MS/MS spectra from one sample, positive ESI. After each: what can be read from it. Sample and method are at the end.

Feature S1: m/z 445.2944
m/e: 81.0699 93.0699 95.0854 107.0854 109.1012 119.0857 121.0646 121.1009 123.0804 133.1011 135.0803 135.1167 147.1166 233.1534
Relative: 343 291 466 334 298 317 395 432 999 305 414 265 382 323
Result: The ion is C27H41O5+. It comes off at 5.0 min.
Peak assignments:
233.1534 C15H21O2+
147.1166 C11H15+
135.1167 C10H15+
135.0803 C9H11O+
133.1011 C10H13+
123.0804 C8H11O+
121.0646 C8H9O+
119.0857 C9H11+
109.1012 C8H13+
107.0854 C8H11+
95.0854 C7H11+
93.0699 C7H9+
81.0699 C6H9+

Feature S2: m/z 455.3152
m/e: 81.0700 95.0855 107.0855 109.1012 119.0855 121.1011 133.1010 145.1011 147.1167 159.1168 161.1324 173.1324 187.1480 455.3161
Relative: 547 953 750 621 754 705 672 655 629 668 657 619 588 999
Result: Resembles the [M+H-H2O]+ spectrum of enoxolone (CC1(C(=O)O)CCC2(C)CCC3(C)C(=CC(=O)C4C5(C)CCC(O)C(C)(C)C5CCC43C)C2C1, m/z 453.3363); the precursor differs by +O -CH2. That gives C29H43O4+. The link is tentative. It comes off at 5.0 min.
Peak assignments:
455.3161 C29H43O4+ (precursor)
187.1480 C14H19+
173.1324 C13H17+
161.1324 C12H17+
159.1168 C12H15+
147.1167 C11H15+
145.1011 C11H13+
133.1010 C10H13+
119.0855 C9H11+
109.1012 C8H13+
107.0855 C8H11+
95.0855 C7H11+
81.0700 C6H9+

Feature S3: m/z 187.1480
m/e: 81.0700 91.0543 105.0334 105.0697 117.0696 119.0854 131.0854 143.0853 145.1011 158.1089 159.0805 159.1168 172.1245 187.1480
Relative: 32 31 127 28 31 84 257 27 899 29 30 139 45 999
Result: The ion is C14H19+. It comes off at 5.0 min.
Peak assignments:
187.1480 C14H19+ (precursor)
159.1168 C12H15+
145.1011 C11H13+
131.0854 C10H11+
119.0854 C9H11+

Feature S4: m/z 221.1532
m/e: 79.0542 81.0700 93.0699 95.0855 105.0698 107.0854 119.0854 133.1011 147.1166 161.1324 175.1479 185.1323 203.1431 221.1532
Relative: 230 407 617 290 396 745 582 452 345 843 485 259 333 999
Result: The ion is C14H21O2+. It comes off at 5.0 min.
Peak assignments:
221.1532 C14H21O2+ (precursor)
203.1431 C14H19O+
185.1323 C14H17+
175.1479 C13H19+
161.1324 C12H17+
147.1166 C11H15+
133.1011 C10H13+
119.0854 C9H11+
107.0854 C8H11+
105.0698 C8H9+
95.0855 C7H11+
93.0699 C7H9+
81.0700 C6H9+
79.0542 C6H7+

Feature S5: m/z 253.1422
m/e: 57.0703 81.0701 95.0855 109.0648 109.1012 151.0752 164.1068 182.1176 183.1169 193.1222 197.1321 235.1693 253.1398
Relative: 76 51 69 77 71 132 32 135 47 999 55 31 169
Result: The ion is C14H21O4+. It comes off at 5.0 min.
Peak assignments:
193.1222 C12H17O2+
151.0752 C9H11O2+
109.1012 C8H13+
109.0648 C7H9O+
95.0855 C7H11+
81.0701 C6H9+
57.0703 C4H9+

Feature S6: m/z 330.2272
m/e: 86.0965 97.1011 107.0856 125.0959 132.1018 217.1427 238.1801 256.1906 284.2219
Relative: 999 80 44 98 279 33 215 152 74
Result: Likely formula C17H31NO5 ([M+H]+, ion C17H32NO5+). Likely class: Carboxylic acids and derivatives. It comes off at 5.0 min.
Ranked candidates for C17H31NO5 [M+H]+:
CCOC(=O)CCCCCCCC(=O)NC(CC(C)C)C(=O)O (in silico): 0.14
CC(C)CC(NC(=O)CCCCCCCCCC(=O)O)C(=O)O (in silico): 0.08
none of these: 0.78
Peak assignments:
284.2219 C16H30NO3+
256.1906 C14H26NO3+
238.1801 C14H24NO2+
132.1018 C6H14NO2+
125.0959 C8H13O+
107.0856 C8H11+
97.1011 C7H13+
86.0965 C5H12N+

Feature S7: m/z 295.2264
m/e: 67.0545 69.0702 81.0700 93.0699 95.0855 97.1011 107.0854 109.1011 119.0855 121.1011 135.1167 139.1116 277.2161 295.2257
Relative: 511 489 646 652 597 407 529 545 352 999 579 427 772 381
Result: The ion is C18H31O3+. It comes off at 5.1 min.
Peak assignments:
295.2257 C18H31O3+ (precursor)
277.2161 C18H29O2+
139.1116 C9H15O+
135.1167 C10H15+
119.0855 C9H11+
109.1011 C8H13+
107.0854 C8H11+
97.1011 C7H13+
95.0855 C7H11+
93.0699 C7H9+
81.0700 C6H9+
69.0702 C5H9+
67.0545 C5H7+

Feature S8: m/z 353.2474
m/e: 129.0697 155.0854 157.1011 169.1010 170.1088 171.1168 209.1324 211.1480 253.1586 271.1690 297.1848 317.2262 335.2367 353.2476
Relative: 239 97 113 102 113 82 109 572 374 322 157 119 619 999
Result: The ion is C24H33O2+. Likely class: Steroids and steroid derivatives. It comes off at 5.1 min.
Peak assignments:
353.2476 C24H33O2+ (precursor)
335.2367 C24H31O+
317.2262 C24H29+
297.1848 C20H25O2+
271.1690 C18H23O2+
253.1586 C18H21O+
211.1480 C16H19+
209.1324 C16H17+
171.1168 C13H15+
170.1088 C13H14+•
169.1010 C13H13+
157.1011 C12H13+
155.0854 C12H11+
129.0697 C10H9+

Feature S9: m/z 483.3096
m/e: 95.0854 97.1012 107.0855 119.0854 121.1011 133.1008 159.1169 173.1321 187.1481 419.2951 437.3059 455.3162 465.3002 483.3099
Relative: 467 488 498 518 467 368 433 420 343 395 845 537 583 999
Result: Level 3: related to the [M+H]+ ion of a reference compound, CC1(C(=O)O)CCC2(C)CCC3(C)C(=C2C1)CC(=O)C1C2(C)CCC(=O)C(C)(C)C2CCC13C, with +O -H2 (+13.9793 Da). Likely C30H42O5, observed as [M+H]+. The scaffold is a hypothesis. It comes off at 5.1 min.
Peak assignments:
483.3099 C30H43O5+ (precursor)
465.3002 C30H41O4+
437.3059 C29H41O3+
187.1481 C14H19+
173.1321 C13H17+
159.1169 C12H15+
133.1008 C10H13+
119.0854 C9H11+
107.0855 C8H11+
95.0854 C7H11+

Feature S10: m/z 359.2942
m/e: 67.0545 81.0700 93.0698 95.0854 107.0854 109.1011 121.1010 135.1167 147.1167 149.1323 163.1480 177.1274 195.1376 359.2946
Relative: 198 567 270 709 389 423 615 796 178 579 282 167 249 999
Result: The ion is C24H39O2+. Likely class: Steroids and steroid derivatives. It comes off at 5.1 min.
Peak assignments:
359.2946 C24H39O2+ (precursor)
195.1376 C12H19O2+
177.1274 C12H17O+
163.1480 C12H19+
149.1323 C11H17+
147.1167 C11H15+
135.1167 C10H15+
109.1011 C8H13+
107.0854 C8H11+
95.0854 C7H11+
93.0698 C7H9+
81.0700 C6H9+
67.0545 C5H7+

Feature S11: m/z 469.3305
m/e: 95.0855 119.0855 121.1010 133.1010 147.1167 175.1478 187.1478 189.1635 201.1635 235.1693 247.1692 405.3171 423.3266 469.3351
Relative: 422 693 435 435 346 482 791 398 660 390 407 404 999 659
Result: [M+H]+ of C30H44O4; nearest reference CC1(C(=O)O)CCC2(C)CCC3(C)C(=C2C1)CC(=O)C1C2(C)CCC(=O)C(C)(C)C2CCC13C, or a close isomer. It comes off at 5.1 min.
Peak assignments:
469.3351 C30H45O4+ (precursor)
423.3266 C29H43O2+
189.1635 C14H21+
187.1478 C14H19+
175.1478 C13H19+
147.1167 C11H15+
133.1010 C10H13+
119.0855 C9H11+
95.0855 C7H11+

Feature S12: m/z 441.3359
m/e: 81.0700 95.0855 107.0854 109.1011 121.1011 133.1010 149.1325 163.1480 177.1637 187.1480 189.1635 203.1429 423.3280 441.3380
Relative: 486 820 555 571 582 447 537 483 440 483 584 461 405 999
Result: The ion is C29H45O3+. It comes off at 5.1 min.
Peak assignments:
441.3380 C29H45O3+ (precursor)
203.1429 C14H19O+
189.1635 C14H21+
187.1480 C14H19+
177.1637 C13H21+
163.1480 C12H19+
149.1325 C11H17+
133.1010 C10H13+
109.1011 C8H13+
107.0854 C8H11+
95.0855 C7H11+
81.0700 C6H9+

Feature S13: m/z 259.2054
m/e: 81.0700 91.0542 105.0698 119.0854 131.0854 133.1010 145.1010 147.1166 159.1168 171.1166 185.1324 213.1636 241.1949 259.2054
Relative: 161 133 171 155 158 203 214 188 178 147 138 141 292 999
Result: The ion is C18H27O+. It comes off at 5.1 min.
Peak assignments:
259.2054 C18H27O+ (precursor)
241.1949 C18H25+
213.1636 C16H21+
185.1324 C14H17+
171.1166 C13H15+
159.1168 C12H15+
147.1166 C11H15+
145.1010 C11H13+
133.1010 C10H13+
131.0854 C10H11+
119.0854 C9H11+
105.0698 C8H9+
91.0542 C7H7+
81.0700 C6H9+

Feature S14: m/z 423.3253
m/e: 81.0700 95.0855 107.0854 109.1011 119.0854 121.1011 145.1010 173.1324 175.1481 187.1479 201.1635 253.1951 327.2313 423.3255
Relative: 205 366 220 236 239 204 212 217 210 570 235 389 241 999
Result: The ion is C29H43O2+. It comes off at 5.1 min.
Peak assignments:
423.3255 C29H43O2+ (precursor)
327.2313 C22H31O2+
253.1951 C19H25+
201.1635 C15H21+
187.1479 C14H19+
175.1481 C13H19+
173.1324 C13H17+
145.1010 C11H13+
119.0854 C9H11+
109.1011 C8H13+
107.0854 C8H11+
95.0855 C7H11+
81.0700 C6H9+

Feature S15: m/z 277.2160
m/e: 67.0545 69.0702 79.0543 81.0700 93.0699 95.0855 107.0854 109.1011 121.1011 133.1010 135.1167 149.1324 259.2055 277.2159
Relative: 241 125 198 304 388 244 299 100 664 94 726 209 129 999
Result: The ion is C18H29O2+. It comes off at 5.2 min.
Peak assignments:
277.2159 C18H29O2+ (precursor)
259.2055 C18H27O+
149.1324 C11H17+
135.1167 C10H15+
133.1010 C10H13+
109.1011 C8H13+
107.0854 C8H11+
95.0855 C7H11+
93.0699 C7H9+
81.0700 C6H9+
79.0543 C6H7+
69.0702 C5H9+
67.0545 C5H7+

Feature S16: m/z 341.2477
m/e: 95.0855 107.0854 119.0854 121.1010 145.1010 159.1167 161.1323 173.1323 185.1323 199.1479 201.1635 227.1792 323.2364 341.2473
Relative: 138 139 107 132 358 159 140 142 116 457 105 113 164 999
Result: The ion is C23H33O2+. It comes off at 5.2 min.
Peak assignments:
341.2473 C23H33O2+ (precursor)
323.2364 C23H31O+
227.1792 C17H23+
201.1635 C15H21+
199.1479 C15H19+
185.1323 C14H17+
173.1323 C13H17+
161.1323 C12H17+
159.1167 C12H15+
145.1010 C11H13+
119.0854 C9H11+
107.0854 C8H11+
95.0855 C7H11+

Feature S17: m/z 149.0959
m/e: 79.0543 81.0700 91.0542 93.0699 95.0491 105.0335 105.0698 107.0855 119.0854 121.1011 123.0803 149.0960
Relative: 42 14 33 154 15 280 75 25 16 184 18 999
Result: The ion is C10H13O+. It comes off at 5.2 min.
Peak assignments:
149.0960 C10H13O+ (precursor)
123.0803 C8H11O+
119.0854 C9H11+
107.0855 C8H11+
105.0698 C8H9+
105.0335 C7H5O+
95.0491 C6H7O+
93.0699 C7H9+
91.0542 C7H7+
81.0700 C6H9+
79.0543 C6H7+

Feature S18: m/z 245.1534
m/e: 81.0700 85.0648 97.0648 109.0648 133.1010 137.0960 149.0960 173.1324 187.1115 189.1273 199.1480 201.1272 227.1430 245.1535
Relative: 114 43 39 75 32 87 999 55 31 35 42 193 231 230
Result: The ion is C16H21O2+. Likely class: Benzopyrans. It comes off at 5.2 min.
Peak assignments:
245.1535 C16H21O2+ (precursor)
227.1430 C16H19O+
201.1272 C14H17O+
199.1480 C15H19+
173.1324 C13H17+
149.0960 C10H13O+
137.0960 C9H13O+
109.0648 C7H9O+
85.0648 C5H9O+
81.0700 C6H9+

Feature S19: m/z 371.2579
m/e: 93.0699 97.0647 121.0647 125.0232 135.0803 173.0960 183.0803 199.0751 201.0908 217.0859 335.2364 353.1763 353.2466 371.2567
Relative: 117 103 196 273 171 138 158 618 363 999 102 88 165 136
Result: The ion is C24H35O3+. It comes off at 5.2 min.
Peak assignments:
371.2567 C24H35O3+ (precursor)
353.2466 C24H33O2+
335.2364 C24H31O+
217.0859 C13H13O3+
201.0908 C13H13O2+
199.0751 C13H11O2+
183.0803 C13H11O+
173.0960 C12H13O+
135.0803 C9H11O+
125.0232 C6H5O3+
121.0647 C8H9O+
97.0647 C6H9O+
93.0699 C7H9+

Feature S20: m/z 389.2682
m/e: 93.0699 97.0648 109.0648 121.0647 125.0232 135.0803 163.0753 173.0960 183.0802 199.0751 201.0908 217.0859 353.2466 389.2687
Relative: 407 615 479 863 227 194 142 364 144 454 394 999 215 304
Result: The ion is C24H37O4+. Likely class: Steroids and steroid derivatives. It comes off at 5.2 min.
Peak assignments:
389.2687 C24H37O4+ (precursor)
353.2466 C24H33O2+
217.0859 C13H13O3+
201.0908 C13H13O2+
199.0751 C13H11O2+
183.0802 C13H11O+
173.0960 C12H13O+
163.0753 C10H11O2+
135.0803 C9H11O+
125.0232 C6H5O3+
121.0647 C8H9O+
109.0648 C7H9O+
97.0648 C6H9O+
93.0699 C7H9+

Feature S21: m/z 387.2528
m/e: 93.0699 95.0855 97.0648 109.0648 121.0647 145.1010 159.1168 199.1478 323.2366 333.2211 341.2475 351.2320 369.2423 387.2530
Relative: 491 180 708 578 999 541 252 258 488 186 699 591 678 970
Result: The ion is C24H35O4+. Likely class: Steroids and steroid derivatives. It comes off at 5.2 min.
Peak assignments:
387.2530 C24H35O4+ (precursor)
369.2423 C24H33O3+
351.2320 C24H31O2+
341.2475 C23H33O2+
333.2211 C24H29O+
323.2366 C23H31O+
199.1478 C15H19+
159.1168 C12H15+
145.1010 C11H13+
121.0647 C8H9O+
109.0648 C7H9O+
97.0648 C6H9O+
95.0855 C7H11+
93.0699 C7H9+

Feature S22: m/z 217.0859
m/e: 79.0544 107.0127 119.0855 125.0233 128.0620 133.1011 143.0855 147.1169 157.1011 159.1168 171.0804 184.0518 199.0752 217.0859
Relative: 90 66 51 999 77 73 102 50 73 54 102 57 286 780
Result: The ion is C13H13O3+. It comes off at 5.2 min.
Peak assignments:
217.0859 C13H13O3+ (precursor)
199.0752 C13H11O2+
171.0804 C12H11O+
143.0855 C11H11+
133.1011 C10H13+
125.0233 C6H5O3+
119.0855 C9H11+
79.0544 C6H7+

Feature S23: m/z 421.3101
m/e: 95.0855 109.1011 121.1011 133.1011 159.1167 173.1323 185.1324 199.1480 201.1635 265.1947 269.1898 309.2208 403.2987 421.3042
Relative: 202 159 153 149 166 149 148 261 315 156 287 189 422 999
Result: Unassigned. It comes off at 5.2 min.

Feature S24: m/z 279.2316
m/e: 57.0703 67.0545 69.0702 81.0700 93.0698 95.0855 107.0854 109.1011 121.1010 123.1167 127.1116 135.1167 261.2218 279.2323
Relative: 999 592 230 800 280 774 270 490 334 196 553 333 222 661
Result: The ion is C18H31O2+. It comes off at 5.3 min.
Peak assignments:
279.2323 C18H31O2+ (precursor)
261.2218 C18H29O+
135.1167 C10H15+
127.1116 C8H15O+
123.1167 C9H15+
109.1011 C8H13+
107.0854 C8H11+
95.0855 C7H11+
93.0698 C7H9+
81.0700 C6H9+
69.0702 C5H9+
67.0545 C5H7+
57.0703 C4H9+

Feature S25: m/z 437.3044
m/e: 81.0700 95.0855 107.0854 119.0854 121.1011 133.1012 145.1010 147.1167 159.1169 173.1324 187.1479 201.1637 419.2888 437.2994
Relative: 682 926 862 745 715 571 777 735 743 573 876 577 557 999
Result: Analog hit: enoxolone | CC1(C(=O)O)CCC2(C)CCC3(C)C(=CC(=O)C4C5(C)CCC(O)C(C)(C)C5CCC43C)C2C1 | [M+H-H2O]+ | delta -16.0313 | -CH4. Ion formula C29H41O3+. The formula is firmer than the structure. It comes off at 5.3 min.
Peak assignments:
201.1637 C15H21+
187.1479 C14H19+
173.1324 C13H17+
159.1169 C12H15+
147.1167 C11H15+
145.1010 C11H13+
133.1012 C10H13+
119.0854 C9H11+
107.0854 C8H11+
95.0855 C7H11+
81.0700 C6H9+

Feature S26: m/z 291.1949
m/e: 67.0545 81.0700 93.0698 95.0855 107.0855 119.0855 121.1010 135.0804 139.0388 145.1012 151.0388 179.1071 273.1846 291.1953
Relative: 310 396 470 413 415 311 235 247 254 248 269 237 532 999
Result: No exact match. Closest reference: FA 18:2;O3 ([M+H-2H2O]+ 293.2111), shifted by -2.0157 (-H2). Ion formula C18H27O3+. Treat the relationship as a lead only. It comes off at 5.3 min.
Peak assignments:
291.1953 C18H27O3+ (precursor)
273.1846 C18H25O2+
145.1012 C11H13+
135.0804 C9H11O+
119.0855 C9H11+
107.0855 C8H11+
95.0855 C7H11+
93.0698 C7H9+
81.0700 C6H9+
67.0545 C5H7+

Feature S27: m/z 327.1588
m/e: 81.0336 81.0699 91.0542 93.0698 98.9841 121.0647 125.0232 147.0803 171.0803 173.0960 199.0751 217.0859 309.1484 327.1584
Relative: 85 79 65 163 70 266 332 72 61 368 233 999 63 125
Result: The ion is C20H23O4+. It comes off at 5.3 min.
Peak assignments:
327.1584 C20H23O4+ (precursor)
309.1484 C20H21O3+
217.0859 C13H13O3+
199.0751 C13H11O2+
173.0960 C12H13O+
171.0803 C12H11O+
147.0803 C10H11O+
125.0232 C6H5O3+
121.0647 C8H9O+
93.0698 C7H9+
91.0542 C7H7+
81.0699 C6H9+
81.0336 C5H5O+

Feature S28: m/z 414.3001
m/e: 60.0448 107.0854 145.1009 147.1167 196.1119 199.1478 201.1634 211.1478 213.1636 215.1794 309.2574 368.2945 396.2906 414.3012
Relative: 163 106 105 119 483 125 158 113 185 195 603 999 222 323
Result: The ion is C26H40NO3+. Likely class: Steroids and steroid derivatives. It comes off at 5.3 min.
Peak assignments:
414.3012 C26H40NO3+ (precursor)
396.2906 C26H38NO2+
368.2945 C25H38NO+
309.2574 C23H33+
215.1794 C16H23+
213.1636 C16H21+
211.1478 C16H19+
201.1634 C15H21+
199.1478 C15H19+
196.1119 C14H14N+
147.1167 C11H15+
145.1009 C11H13+
107.0854 C8H11+
60.0448 C2H6NO+

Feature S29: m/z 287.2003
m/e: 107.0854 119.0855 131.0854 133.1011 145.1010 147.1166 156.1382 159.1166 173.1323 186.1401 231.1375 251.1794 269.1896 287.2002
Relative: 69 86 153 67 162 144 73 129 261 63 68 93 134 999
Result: The ion is C19H27O2+. It comes off at 5.3 min.
Peak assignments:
287.2002 C19H27O2+ (precursor)
269.1896 C19H25O+
251.1794 C19H23+
231.1375 C15H19O2+
186.1401 C14H18+•
173.1323 C13H17+
159.1166 C12H15+
147.1166 C11H15+
145.1010 C11H13+
133.1011 C10H13+
131.0854 C10H11+
119.0855 C9H11+
107.0854 C8H11+

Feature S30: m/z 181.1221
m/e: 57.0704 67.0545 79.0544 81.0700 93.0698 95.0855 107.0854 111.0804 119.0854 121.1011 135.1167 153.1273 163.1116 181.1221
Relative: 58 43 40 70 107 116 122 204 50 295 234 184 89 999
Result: Likely formula C11H16O2 ([M+H]+, ion C11H17O2+). It comes off at 5.3 min.
Peak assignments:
181.1221 C11H17O2+ (precursor)
163.1116 C11H15O+
153.1273 C10H17O+
135.1167 C10H15+
119.0854 C9H11+
111.0804 C7H11O+
107.0854 C8H11+
95.0855 C7H11+
93.0698 C7H9+
81.0700 C6H9+
79.0544 C6H7+
67.0545 C5H7+
57.0704 C4H9+

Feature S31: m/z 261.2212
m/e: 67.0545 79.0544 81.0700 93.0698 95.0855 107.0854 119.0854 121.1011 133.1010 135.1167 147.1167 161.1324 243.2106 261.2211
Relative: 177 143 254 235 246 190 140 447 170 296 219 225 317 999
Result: The ion is C18H29O+. It comes off at 5.3 min.
Peak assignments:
261.2211 C18H29O+ (precursor)
243.2106 C18H27+
161.1324 C12H17+
147.1167 C11H15+
135.1167 C10H15+
133.1010 C10H13+
119.0854 C9H11+
107.0854 C8H11+
95.0855 C7H11+
93.0698 C7H9+
81.0700 C6H9+
79.0544 C6H7+
67.0545 C5H7+

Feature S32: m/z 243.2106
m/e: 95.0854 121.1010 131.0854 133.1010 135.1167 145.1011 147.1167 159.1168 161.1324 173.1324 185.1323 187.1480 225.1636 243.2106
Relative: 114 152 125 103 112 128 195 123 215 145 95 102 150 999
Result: The ion is C18H27+. It comes off at 5.4 min.
Ranked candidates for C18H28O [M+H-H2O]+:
CCC=CCC=CCC=CC=CC(O)CC=CCC (in silico): 0.04
CCC=CCC=CC=CC(O)CC=CCC=CCC (in silico): 0.03
CCC=CCC=CCC=CCC=CC=CC(O)CC (in silico): 0.03
none of these: 0.90
Peak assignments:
243.2106 C18H27+ (precursor)
187.1480 C14H19+
185.1323 C14H17+
173.1324 C13H17+
161.1324 C12H17+
159.1168 C12H15+
147.1167 C11H15+
145.1011 C11H13+
135.1167 C10H15+
133.1010 C10H13+
131.0854 C10H11+
95.0854 C7H11+

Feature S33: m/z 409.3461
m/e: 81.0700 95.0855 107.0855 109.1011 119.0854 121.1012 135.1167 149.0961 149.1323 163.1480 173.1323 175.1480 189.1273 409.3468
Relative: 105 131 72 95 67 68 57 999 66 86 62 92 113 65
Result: Tentative composition C29H45O+. It comes off at 5.4 min.
Peak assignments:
409.3468 C29H45O+ (precursor)
189.1273 C13H17O+
175.1480 C13H19+
173.1323 C13H17+
163.1480 C12H19+
149.1323 C11H17+
149.0961 C10H13O+
135.1167 C10H15+
119.0854 C9H11+
109.1011 C8H13+
107.0855 C8H11+
95.0855 C7H11+
81.0700 C6H9+

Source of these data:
Source given for the study: environmental samples
Mass spectrometer: Q Exactive
Method: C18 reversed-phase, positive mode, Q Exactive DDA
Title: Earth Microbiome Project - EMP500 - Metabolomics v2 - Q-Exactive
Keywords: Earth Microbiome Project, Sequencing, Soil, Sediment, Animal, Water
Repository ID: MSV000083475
